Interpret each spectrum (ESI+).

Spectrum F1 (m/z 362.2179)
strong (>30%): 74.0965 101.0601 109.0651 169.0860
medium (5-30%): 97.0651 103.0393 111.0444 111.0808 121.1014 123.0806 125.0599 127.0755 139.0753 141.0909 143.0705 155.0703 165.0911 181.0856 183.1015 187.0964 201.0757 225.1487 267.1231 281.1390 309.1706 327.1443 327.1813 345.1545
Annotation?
Assigned ions: 169.0860 C9H13O3+, 123.0806 C8H11O+, 109.0651 C7H9O+, 101.0601 C5H9O2+. Ion formula probably C17H32NO7+. RT 3.7 min.

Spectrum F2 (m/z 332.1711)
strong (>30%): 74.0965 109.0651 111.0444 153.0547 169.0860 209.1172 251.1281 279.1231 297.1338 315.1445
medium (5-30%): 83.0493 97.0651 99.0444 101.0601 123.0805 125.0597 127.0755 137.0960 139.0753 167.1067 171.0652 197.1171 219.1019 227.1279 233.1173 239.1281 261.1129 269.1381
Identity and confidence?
Ion formula C15H26NO7+; adduct and structure open. RT 3.7 min.

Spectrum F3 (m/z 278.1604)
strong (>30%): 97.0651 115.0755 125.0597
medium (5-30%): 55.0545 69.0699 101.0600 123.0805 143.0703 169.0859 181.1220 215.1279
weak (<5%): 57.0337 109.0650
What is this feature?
Ion C12H24NO6+, likely [M+NH4]+ of C12H20O6; structure open. RT 3.7 min.

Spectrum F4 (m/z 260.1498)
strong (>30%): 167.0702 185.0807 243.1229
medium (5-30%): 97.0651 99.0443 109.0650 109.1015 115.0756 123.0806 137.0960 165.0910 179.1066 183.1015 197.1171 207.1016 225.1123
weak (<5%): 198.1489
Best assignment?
Assigned ions: 243.1229 C12H19O5+, 225.1123 C12H17O4+, 185.0807 C9H13O4+, 167.0702 C9H11O3+. Ion C12H22NO5+, likely [M+NH4]+ of C12H18O5; structure open. RT 3.7 min.

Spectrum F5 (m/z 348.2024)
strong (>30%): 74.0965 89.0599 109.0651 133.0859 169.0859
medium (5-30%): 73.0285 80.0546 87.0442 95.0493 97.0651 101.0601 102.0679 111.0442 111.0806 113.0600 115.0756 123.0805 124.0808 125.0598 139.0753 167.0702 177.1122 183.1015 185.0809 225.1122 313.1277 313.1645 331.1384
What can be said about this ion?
Fragments: 169.0859 C9H13O3+, 133.0859 C6H13O3+, 123.0805 C8H11O+, 109.0651 C7H9O+, 97.0651 C6H9O+, 89.0599 C4H9O2+. Ion formula C16H30NO7+; adduct and structure open. RT 3.7 min.

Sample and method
Source given for the study: Cyanobacteria
Mass spectrometer: Q Exactive
Study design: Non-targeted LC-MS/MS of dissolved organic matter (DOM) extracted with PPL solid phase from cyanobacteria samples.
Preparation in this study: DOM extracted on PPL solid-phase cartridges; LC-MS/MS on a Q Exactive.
Extract: PPL solid phase extraction
Material: dissolved organic matter PPL extract
Project: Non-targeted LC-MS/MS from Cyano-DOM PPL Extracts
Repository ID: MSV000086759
